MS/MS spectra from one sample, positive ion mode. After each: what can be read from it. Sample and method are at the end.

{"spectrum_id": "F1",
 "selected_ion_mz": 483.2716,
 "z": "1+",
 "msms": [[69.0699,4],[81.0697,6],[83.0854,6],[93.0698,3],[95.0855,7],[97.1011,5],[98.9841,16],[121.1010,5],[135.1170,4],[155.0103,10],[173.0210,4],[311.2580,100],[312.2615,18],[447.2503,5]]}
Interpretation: Composition C22H44O9P+; not identified further. It comes off at 658 s.
Peak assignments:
  447.2503 C22H40O7P+ loss of 2 H2O
  311.2580 C19H35O3+ loss of C3H9O6P
  173.0210 C3H10O6P+
  155.0103 C3H8O5P+
  121.1010 C9H13+
  98.9841 H4O4P+
  97.1011 C7H13+
  95.0855 C7H11+
  83.0854 C6H11+
  81.0697 C6H9+

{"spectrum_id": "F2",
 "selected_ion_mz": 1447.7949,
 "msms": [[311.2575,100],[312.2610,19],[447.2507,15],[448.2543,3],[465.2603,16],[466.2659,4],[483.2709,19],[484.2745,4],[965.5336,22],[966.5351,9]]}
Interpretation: No annotation. It comes off at 657 s.

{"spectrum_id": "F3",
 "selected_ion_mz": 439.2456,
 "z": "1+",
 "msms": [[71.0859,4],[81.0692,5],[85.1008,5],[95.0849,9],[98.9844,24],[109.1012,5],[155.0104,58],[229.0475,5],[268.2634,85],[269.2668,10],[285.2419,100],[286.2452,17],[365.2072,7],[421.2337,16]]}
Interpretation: Composition C20H40O8P+; not identified further. It comes off at 641 s.
Peak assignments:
  421.2337 C20H38O7P+ loss of H2O
  365.2072 C17H34O6P+ loss of C3H6O2
  285.2419 C17H33O3+ loss of C3H7O5P
  229.0475 C6H14O7P+
  155.0104 C3H8O5P+
  109.1012 C8H13+
  98.9844 H4O4P+
  95.0849 C7H11+
  85.1008 C6H13+
  81.0692 C6H9+
  71.0859 C5H11+

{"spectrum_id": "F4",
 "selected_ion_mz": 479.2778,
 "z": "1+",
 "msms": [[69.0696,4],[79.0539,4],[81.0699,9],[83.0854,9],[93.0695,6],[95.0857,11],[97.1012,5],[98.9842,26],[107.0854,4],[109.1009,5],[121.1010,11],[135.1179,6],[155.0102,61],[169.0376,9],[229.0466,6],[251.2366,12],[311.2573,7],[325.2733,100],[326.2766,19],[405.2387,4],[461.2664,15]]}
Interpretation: Composition C23H44O8P+; not identified further. Likely class: Glycerophospholipids. It comes off at 702 s.
Peak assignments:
  461.2664 C23H42O7P+ loss of H2O
  405.2387 C20H38O6P+ loss of C3H6O2
  325.2733 C20H37O3+ loss of C3H7O5P
  311.2573 C19H35O3+ loss of C4H9O5P
  251.2366 C17H31O+
  229.0466 C6H14O7P+
  155.0102 C3H8O5P+
  121.1010 C9H13+
  109.1009 C8H13+
  107.0854 C8H11+
  98.9842 H4O4P+
  97.1012 C7H13+
  95.0857 C7H11+
  93.0695 C7H9+
  83.0854 C6H11+
  81.0699 C6H9+
  69.0696 C5H9+

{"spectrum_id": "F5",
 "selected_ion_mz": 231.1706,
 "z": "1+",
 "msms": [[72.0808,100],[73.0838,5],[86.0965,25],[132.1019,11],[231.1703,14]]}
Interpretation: Ion C11H23N2O3+, likely [M+H]+ of C11H22N2O3; structure open. Likely class: Carboxylic acids and derivatives. It comes off at 301 s.
Peak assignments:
  231.1703 precursor
  132.1019 C6H14NO2+ loss of C5H9NO
  86.0965 C5H12N+ loss of C6H11NO3
  72.0808 C4H10N+ loss of C7H13NO3
Chance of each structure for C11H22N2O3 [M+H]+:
  0.08 Valylleucine, CC(C)CC(NC(=O)C(N)C(C)C)C(=O)O
  0.05 ValylIsoleucine, CCC(C)C(NC(=O)C(N)C(C)C)C(=O)O
  0.87 none of these

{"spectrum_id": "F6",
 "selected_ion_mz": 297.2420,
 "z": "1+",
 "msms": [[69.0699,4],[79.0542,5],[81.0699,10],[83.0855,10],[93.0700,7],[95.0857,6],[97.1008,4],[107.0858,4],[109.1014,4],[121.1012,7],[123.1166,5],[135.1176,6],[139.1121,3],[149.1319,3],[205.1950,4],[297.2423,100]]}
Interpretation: Composition C18H33O3+; not identified further. It comes off at 631 s.
Peak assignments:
  297.2423 precursor
  205.1950 C15H25+ loss of C3H8O3
  149.1319 C11H17+ loss of C7H16O3
  139.1121 C9H15O+ loss of C9H18O2
  135.1176 C10H15+ loss of C8H18O3
  123.1166 C9H15+ loss of C9H18O3
  121.1012 C9H13+ loss of C9H20O3
  109.1014 C8H13+ loss of C10H20O3
  107.0858 C8H11+ loss of C10H22O3
  97.1008 C7H13+
  95.0857 C7H11+
  93.0700 C7H9+
  83.0855 C6H11+
  81.0699 C6H9+
  79.0542 C6H7+
  69.0699 C5H9+

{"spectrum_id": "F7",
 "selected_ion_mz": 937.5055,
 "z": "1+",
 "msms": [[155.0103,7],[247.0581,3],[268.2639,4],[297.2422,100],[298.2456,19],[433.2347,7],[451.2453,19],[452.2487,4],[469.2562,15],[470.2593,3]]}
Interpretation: Composition C42H83O18P2+; not identified further. It comes off at 637 s.
Peak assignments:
  451.2453 C21H40O8P+
  433.2347 C21H38O7P+
  297.2422 C18H33O3+
  155.0103 C3H8O5P+

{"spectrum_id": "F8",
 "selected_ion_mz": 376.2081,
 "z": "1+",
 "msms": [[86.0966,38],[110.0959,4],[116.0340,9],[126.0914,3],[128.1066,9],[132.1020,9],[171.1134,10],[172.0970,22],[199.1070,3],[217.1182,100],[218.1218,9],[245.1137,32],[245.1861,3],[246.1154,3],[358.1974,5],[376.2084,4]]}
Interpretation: Ion C16H30N3O7+, likely [M+H]+ of C16H29N3O7; structure open. It comes off at 381 s.
Peak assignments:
  376.2084 precursor
  358.1974 C16H28N3O6+ loss of H2O
  245.1137 C10H17N2O5+ loss of C6H13NO2
  217.1182 C9H17N2O4+ loss of C7H13NO3
  172.0970 C8H14NO3+
  171.1134 C8H15N2O2+
  132.1020 C6H14NO2+
  128.1066 C7H14NO+
  116.0340 C4H6NO3+
  110.0959 C7H12N+
  86.0966 C5H12N+

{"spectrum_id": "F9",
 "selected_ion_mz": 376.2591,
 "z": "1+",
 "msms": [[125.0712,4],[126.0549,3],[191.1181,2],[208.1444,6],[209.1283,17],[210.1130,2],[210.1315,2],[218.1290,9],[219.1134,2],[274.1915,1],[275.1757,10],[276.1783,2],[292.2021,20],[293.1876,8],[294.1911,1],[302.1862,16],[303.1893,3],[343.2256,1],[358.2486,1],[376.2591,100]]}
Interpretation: Composition C21H34N3O3+; not identified further. It comes off at 632 s.
Peak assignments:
  376.2591 precursor
  302.1862 C17H24N3O2+ loss of C4H10O
  293.1876 C19H23N3+•
  292.2021 C16H26N3O2+ loss of C5H8O
  275.1757 C16H23N2O2+ loss of C5H11NO
  274.1915 C16H24N3O+ loss of C5H10O2
  219.1134 C12H15N2O2+ loss of C9H19NO
  218.1290 C12H16N3O+ loss of C9H18O2
  210.1130 C11H16NO3+ loss of C10H18N2
  209.1283 C11H17N2O2+ loss of C10H17NO
  208.1444 C11H18N3O+ loss of C10H16O2
  191.1181 C11H15N2O+ loss of C10H19NO2
  126.0549 C6H8NO2+
  125.0712 C6H9N2O+

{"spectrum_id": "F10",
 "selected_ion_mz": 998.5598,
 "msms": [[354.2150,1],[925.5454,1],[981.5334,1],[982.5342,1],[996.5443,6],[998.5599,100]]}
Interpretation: No annotation. It comes off at 544 s.

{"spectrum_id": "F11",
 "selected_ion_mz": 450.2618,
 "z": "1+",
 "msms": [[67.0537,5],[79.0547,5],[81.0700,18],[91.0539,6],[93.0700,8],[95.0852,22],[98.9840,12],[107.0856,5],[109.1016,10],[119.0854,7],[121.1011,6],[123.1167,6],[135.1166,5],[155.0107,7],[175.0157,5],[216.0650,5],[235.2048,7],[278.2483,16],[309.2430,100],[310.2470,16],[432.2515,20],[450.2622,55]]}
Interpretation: Lipid: LPE 16:2 (C21H40NO7P, [M+H]+). It comes off at 575 s.
Peak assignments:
  450.2622 precursor
  432.2515 C21H39NO6P+ loss of H2O
  309.2430 C19H33O3+ loss of C2H8NO4P
  278.2483 C18H32NO+ loss of C3H9O6P
  235.2048 C16H27O+
  216.0650 C12H10NO3+
  175.0157 C6H8O4P+
  155.0107 C3H8O5P+
  135.1166 C10H15+
  123.1167 C9H15+
  121.1011 C9H13+
  119.0854 C9H11+
  109.1016 C8H13+
  107.0856 C8H11+
  98.9840 H4O4P+
  95.0852 C7H11+
  93.0700 C7H9+
  91.0539 C7H7+
  81.0700 C6H9+
  79.0547 C6H7+
  67.0537 C5H7+

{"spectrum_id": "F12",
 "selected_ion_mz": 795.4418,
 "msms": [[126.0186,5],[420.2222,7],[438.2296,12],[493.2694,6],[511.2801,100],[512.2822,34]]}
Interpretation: No annotation. It comes off at 588 s.

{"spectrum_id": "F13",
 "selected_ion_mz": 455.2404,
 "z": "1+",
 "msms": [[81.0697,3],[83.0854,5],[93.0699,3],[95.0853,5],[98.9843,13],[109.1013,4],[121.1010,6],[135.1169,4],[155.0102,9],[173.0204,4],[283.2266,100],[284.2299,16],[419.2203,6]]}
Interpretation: [M+H]+ of LPG 14:1, C20H39O9P. It comes off at 627 s.
Peak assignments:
  419.2203 C20H36O7P+ loss of 2 H2O
  283.2266 C17H31O3+ loss of C3H9O6P
  155.0102 C3H8O5P+
  121.1010 C9H13+
  109.1013 C8H13+
  98.9843 H4O4P+
  95.0853 C7H11+
  83.0854 C6H11+

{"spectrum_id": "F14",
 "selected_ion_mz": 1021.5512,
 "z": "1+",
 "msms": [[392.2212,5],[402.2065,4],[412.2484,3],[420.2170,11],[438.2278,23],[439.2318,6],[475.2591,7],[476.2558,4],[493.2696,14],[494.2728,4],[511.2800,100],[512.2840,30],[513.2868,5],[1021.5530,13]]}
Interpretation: Composition C58H77N4O12+; not identified further. It comes off at 586 s.
Peak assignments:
  1021.5530 precursor
  511.2800 C29H39N2O6+
  438.2278 C26H32NO5+
  392.2212 C25H30NO3+

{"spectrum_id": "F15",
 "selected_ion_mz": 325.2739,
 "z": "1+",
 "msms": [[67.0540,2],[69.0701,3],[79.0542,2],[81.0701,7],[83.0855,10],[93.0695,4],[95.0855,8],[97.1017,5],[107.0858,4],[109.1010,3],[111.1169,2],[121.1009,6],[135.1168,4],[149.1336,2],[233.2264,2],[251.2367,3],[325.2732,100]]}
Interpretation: Composition C20H37O3+; not identified further. It comes off at 687 s.
Peak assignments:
  325.2732 precursor
  251.2367 C17H31O+ loss of C3H6O2
  233.2264 C17H29+ loss of C3H8O3
  135.1168 C10H15+ loss of C10H22O3
  121.1009 C9H13+
  111.1169 C8H15+
  109.1010 C8H13+
  107.0858 C8H11+
  97.1017 C7H13+
  95.0855 C7H11+
  93.0695 C7H9+
  83.0855 C6H11+
  81.0701 C6H9+
  79.0542 C6H7+
  69.0701 C5H9+
  67.0540 C5H7+

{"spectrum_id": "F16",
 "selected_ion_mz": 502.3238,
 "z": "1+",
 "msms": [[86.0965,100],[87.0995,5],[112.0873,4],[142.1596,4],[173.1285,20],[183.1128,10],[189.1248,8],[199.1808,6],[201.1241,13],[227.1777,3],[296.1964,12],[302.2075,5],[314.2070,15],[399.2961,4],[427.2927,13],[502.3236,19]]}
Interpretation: Ion C23H44N5O7+, likely [M+H]+ of C23H43N5O7; structure open. It comes off at 397 s.
Peak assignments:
  502.3236 precursor
  427.2927 C21H39N4O5+ loss of C2H5NO2
  314.2070 C15H28N3O4+ loss of C8H16N2O3
  302.2075 C14H28N3O4+
  296.1964 C15H26N3O3+
  201.1241 C9H17N2O3+
  199.1808 C11H23N2O+
  183.1128 C9H15N2O2+
  173.1285 C8H17N2O2+
  112.0873 C5H10N3+
  86.0965 C5H12N+

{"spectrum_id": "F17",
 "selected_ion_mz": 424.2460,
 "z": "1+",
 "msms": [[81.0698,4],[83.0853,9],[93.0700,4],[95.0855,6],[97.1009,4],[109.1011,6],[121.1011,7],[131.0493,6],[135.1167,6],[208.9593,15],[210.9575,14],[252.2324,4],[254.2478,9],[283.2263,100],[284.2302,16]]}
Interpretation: [M+H]+ of LPE 14:1, C19H38NO7P (rule-based lipid annotation). It comes off at 625 s.
Peak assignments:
  283.2263 C17H31O3+ loss of C2H8NO4P
  254.2478 C16H32NO+ loss of C3H7O6P
  135.1167 C10H15+
  131.0493 C9H7O+
  121.1011 C9H13+
  109.1011 C8H13+
  97.1009 C7H13+
  95.0855 C7H11+
  93.0700 C7H9+
  83.0853 C6H11+
  81.0698 C6H9+

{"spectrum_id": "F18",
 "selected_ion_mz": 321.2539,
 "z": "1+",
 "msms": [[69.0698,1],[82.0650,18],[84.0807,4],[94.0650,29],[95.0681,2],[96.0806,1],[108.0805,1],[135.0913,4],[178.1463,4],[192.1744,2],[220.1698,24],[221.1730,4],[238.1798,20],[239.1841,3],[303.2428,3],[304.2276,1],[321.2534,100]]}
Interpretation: Tentative composition C19H33N2O2+. It comes off at 654 s.
Peak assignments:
  321.2534 precursor
  304.2276 C19H30NO2+ loss of NH3
  303.2428 C19H31N2O+ loss of H2O
  238.1798 C14H24NO2+ loss of C5H9N
  220.1698 C14H22NO+ loss of C5H11NO
  192.1744 C13H22N+ loss of C6H11NO2
  178.1463 C11H18N2+•
  135.0913 C8H11N2+ loss of C11H22O2
  108.0805 C7H10N+
  94.0650 C6H8N+
  84.0807 C5H10N+
  82.0650 C5H8N+

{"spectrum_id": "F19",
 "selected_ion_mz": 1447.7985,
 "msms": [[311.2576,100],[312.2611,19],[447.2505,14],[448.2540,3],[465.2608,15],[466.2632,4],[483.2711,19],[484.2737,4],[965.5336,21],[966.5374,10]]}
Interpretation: No confident match or formula. It comes off at 658 s.

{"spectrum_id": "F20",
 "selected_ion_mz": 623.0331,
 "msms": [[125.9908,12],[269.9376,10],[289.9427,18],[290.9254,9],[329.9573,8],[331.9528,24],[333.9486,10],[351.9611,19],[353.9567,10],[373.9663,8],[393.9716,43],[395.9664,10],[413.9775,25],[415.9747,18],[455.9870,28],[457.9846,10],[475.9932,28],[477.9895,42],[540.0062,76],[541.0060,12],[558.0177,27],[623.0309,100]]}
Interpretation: No annotation. It comes off at 346 s.

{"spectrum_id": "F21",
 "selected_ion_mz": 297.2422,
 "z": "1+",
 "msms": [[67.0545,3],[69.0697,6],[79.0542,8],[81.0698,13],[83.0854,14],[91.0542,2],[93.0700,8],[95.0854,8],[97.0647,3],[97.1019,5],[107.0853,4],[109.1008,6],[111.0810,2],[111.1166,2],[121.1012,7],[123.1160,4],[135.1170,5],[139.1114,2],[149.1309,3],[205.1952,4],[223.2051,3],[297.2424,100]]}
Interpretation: Composition C18H33O3+; not identified further. It comes off at 663 s.
Peak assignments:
  297.2424 precursor
  223.2051 C15H27O+ loss of C3H6O2
  205.1952 C15H25+ loss of C3H8O3
  139.1114 C9H15O+ loss of C9H18O2
  135.1170 C10H15+ loss of C8H18O3
  123.1160 C9H15+ loss of C9H18O3
  121.1012 C9H13+ loss of C9H20O3
  111.1166 C8H15+ loss of C10H18O3
  111.0810 C7H11O+ loss of C11H22O2
  109.1008 C8H13+ loss of C10H20O3
  107.0853 C8H11+ loss of C10H22O3
  97.1019 C7H13+
  97.0647 C6H9O+
  95.0854 C7H11+
  93.0700 C7H9+
  91.0542 C7H7+
  83.0854 C6H11+
  81.0698 C6H9+
  79.0542 C6H7+
  69.0697 C5H9+
  67.0545 C5H7+

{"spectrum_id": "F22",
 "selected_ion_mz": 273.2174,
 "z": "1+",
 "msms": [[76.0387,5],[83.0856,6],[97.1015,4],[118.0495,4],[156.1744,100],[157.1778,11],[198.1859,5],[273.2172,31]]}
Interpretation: Ion C14H29N2O3+, likely [M+H]+ of C14H28N2O3; structure open. It comes off at 478 s.
Peak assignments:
  273.2172 precursor
  198.1859 C12H24NO+ loss of C2H5NO2
  156.1744 C10H22N+ loss of C4H7NO3
  118.0495 C4H8NO3+ loss of C10H21N
  83.0856 C6H11+ loss of C8H18N2O3
  76.0387 C2H6NO2+ loss of C12H23NO
Chance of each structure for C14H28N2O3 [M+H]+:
  0.21 CCCCCCCCCC(N)CC(=O)NCC(=O)O (in silico)
  0.79 none of these

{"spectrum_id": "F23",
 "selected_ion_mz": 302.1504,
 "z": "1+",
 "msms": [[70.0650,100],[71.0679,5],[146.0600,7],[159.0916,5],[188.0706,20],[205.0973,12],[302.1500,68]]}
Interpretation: Level 3: related to the [M+H]+ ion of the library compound, CC(C)(NC(=O)C(N)Cc1c[nH]c2ccccc12)C(=O)O, with +C (+12.0000 Da). Formula C16H19N3O3, [M+H]+. The link is tentative. It comes off at 294 s.
Peak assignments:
  302.1500 precursor
  188.0706 C11H10NO2+ loss of C5H10N2O
  159.0916 C10H11N2+ loss of C6H9NO3
  146.0600 C9H8NO+ loss of C7H12N2O2
  70.0650 C4H8N+

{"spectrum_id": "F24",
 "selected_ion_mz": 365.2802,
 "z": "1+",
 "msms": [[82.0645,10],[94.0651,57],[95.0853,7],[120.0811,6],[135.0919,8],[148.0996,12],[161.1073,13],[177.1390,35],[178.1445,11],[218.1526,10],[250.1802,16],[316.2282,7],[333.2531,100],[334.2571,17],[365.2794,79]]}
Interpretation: Tentative composition C21H37N2O3+. It comes off at 703 s.
Peak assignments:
  365.2794 precursor
  333.2531 C20H33N2O2+ loss of CH4O
  316.2282 C20H30NO2+ loss of CH7NO
  250.1802 C15H24NO2+ loss of C6H13NO
  177.1390 C11H17N2+ loss of C10H20O3
  161.1073 C10H13N2+
  148.0996 C9H12N2+•
  135.0919 C8H11N2+
  120.0811 C8H10N+
  95.0853 C7H11+
  94.0651 C6H8N+
  82.0645 C5H8N+
Chance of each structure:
  0.13 COCCN1CC2(CCN(C(=O)C3(C)CC=CCC3)CC2)CC1COC as [M+H]+
  0.05 4-(tetradecanoylamino)benzoic acid, CCCCCCCCCCCCCC(=O)Nc1ccc(C(=O)O)cc1 as [M+NH4]+
  0.82 none of these

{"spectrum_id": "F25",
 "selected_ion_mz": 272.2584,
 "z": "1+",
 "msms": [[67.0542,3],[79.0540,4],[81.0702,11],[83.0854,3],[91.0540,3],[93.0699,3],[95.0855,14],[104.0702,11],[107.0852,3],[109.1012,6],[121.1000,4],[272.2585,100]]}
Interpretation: Composition C16H34NO2+; not identified further. It comes off at 663 s.
Peak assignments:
  272.2585 precursor
  109.1012 C8H13+ loss of C8H21NO2
  107.0852 C8H11+ loss of C8H23NO2
  104.0702 C4H10NO2+ loss of C12H24
  95.0855 C7H11+ loss of C9H23NO2
  93.0699 C7H9+ loss of C9H25NO2
  91.0540 C7H7+ loss of C9H27NO2
  83.0854 C6H11+ loss of C10H23NO2
  81.0702 C6H9+ loss of C10H25NO2
  79.0540 C6H7+ loss of C10H27NO2
  67.0542 C5H7+

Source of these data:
Organism: Pseudoalteromonas
Mass spectrometer: impact II
Material: bacterial culture from coral isolate
Extract: dried (lyophilized) material
